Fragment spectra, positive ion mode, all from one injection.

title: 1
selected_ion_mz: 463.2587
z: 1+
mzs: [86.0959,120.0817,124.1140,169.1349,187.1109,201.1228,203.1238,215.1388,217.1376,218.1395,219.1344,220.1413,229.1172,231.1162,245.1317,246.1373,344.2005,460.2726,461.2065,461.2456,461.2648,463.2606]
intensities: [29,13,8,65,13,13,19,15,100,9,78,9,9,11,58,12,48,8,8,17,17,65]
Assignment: Ion C20H39N4O6S+, likely [M+H]+ of C20H38N4O6S; structure open. Retention 140 s.

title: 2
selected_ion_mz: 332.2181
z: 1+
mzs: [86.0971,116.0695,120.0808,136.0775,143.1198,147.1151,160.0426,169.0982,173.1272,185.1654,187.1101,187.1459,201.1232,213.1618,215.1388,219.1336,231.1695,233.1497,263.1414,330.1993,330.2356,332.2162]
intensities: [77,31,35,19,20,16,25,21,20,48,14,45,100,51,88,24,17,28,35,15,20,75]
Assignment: Ion C15H30N3O5+, likely [M+H]+ of C15H29N3O5; structure open. Retention 138 s.

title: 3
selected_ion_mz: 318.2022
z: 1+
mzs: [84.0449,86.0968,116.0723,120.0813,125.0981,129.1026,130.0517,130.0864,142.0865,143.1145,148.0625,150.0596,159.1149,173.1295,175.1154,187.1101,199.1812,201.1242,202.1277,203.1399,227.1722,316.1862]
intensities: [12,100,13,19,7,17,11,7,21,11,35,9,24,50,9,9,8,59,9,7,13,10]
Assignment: Ion C14H28N3O5+, likely [M+H]+ of C14H27N3O5; structure open. Retention 132 s.

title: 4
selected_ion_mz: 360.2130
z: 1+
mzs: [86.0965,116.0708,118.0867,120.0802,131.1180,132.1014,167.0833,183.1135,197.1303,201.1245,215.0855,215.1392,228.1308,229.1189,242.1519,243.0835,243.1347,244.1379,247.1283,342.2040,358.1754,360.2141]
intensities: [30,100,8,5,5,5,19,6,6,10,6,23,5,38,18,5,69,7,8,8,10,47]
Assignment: Peaks explained: 243.1347 C11H19N2O4+, 242.1519 C11H20N3O3+, 229.1189 C10H17N2O4+, 215.1392 C10H19N2O3+, 116.0708 C5H10NO2+, 86.0965 C5H12N+. Ion C16H30N3O6+, likely [M+H]+ of C16H29N3O6; structure open. Retention 137 s.

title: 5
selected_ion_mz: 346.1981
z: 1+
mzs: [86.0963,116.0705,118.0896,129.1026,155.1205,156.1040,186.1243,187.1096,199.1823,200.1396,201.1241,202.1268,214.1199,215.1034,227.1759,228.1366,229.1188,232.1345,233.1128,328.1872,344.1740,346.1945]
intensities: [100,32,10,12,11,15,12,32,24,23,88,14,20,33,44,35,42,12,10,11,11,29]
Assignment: Ion C15H28N3O6+, likely [M+H]+ of C15H27N3O6; structure open. Retention 129 s.

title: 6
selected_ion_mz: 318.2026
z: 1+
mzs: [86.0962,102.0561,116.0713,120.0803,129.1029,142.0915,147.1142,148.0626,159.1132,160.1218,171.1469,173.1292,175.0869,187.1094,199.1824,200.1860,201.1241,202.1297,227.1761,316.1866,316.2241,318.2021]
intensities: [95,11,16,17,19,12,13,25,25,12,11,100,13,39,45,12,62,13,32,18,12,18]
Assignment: Fragments: 227.1761 C12H23N2O2+, 201.1241 C9H17N2O3+, 199.1824 C11H23N2O+, 187.1094 C8H15N2O3+, 173.1292 C8H17N2O2+, 86.0962 C5H12N+. Ion C14H28N3O5+, likely [M+H]+ of C14H27N3O5; structure open. Retention 130 s.

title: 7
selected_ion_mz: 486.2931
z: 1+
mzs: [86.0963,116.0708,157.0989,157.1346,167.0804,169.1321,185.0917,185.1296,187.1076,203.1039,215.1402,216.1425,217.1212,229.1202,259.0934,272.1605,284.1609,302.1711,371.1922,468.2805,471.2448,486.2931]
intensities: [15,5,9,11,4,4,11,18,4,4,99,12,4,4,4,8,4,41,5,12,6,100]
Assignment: Fragment formulas: 302.1711 C13H24N3O5+, 215.1402 C10H19N2O3+, 185.1296 C9H17N2O2+, 86.0963 C5H12N+. Ion C22H40N5O7+, likely [M+H]+ of C22H39N5O7; structure open. Retention 137 s.
Chance of each structure for C22H39N5O7 [M+H]+: 0.09 CC(C)CC(N)C(=O)NC(C)C(=O)NC(CO)C(=O)N1CCCC1C(=O)NC(C(=O)O)C(C)C (in silico) | 0.03 CC(C)CC(NC(=O)C(C)N)C(=O)NC(CO)C(=O)N1CCCC1C(=O)NC(C(=O)O)C(C)C (in silico) | 0.88 none of these

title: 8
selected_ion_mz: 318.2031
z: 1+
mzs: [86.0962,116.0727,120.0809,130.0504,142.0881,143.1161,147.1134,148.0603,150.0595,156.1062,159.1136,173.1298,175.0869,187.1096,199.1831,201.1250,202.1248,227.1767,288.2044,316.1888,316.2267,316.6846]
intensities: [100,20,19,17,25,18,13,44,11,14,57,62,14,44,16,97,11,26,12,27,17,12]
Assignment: Ion C14H28N3O5+, likely [M+H]+ of C14H27N3O5; structure open. Retention 131 s.

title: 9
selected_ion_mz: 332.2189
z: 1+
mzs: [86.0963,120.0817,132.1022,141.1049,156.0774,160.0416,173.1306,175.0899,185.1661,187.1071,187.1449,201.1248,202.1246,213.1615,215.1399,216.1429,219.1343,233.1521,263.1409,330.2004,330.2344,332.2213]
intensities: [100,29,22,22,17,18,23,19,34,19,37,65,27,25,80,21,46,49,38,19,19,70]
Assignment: Ion C15H30N3O5+, likely [M+H]+ of C15H29N3O5; structure open. Retention 137 s.

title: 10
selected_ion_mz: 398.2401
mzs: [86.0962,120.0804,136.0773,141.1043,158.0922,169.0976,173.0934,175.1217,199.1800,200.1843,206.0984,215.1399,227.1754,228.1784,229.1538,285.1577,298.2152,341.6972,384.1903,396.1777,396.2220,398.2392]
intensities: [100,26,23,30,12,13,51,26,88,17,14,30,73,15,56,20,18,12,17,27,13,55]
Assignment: No annotation. Retention 134 s.

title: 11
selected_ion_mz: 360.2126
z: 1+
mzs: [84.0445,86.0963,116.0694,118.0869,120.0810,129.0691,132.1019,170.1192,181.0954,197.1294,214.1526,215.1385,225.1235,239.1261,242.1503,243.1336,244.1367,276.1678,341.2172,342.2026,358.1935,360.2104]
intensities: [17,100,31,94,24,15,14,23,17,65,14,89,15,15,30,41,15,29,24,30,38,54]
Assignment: Ion C16H30N3O6+, likely [M+H]+ of C16H29N3O6; structure open. Retention 125 s.
Chance of each structure for C16H29N3O6 [M+H]+: 0.07 Glu-Leu-Val, CC(C)CC(NC(=O)C(N)CCC(=O)O)C(=O)NC(C(=O)O)C(C)C | 0.06 Glu-Ile-Val, CCC(C)C(NC(=O)C(N)CCC(=O)O)C(=O)NC(C(=O)O)C(C)C | 0.87 none of these

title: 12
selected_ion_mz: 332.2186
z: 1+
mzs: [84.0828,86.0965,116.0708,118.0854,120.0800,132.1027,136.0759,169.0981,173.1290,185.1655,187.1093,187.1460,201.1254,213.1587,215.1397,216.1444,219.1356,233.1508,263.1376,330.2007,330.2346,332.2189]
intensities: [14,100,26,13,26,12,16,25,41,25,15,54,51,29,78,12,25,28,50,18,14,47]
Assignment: Main product ions: 215.1397 C10H19N2O3+, 86.0965 C5H12N+. Ion C15H30N3O5+, likely [M+H]+ of C15H29N3O5; structure open. Retention 136 s.

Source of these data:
Source: Mus musculus
Mass spectrometer: maXis
Time: 11 months
Extract: ethanol-water (9:1)
Genotype: Cd8a knockout
Material: feces
Health: NASH, obesity, HCC,CD8KO, ABX
Strain: C57Bl/6
Treatment: high-fat diet
Method: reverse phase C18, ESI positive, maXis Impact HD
Antibiotics: ampicillin, vancomycin, neomycin, metronidazole
Data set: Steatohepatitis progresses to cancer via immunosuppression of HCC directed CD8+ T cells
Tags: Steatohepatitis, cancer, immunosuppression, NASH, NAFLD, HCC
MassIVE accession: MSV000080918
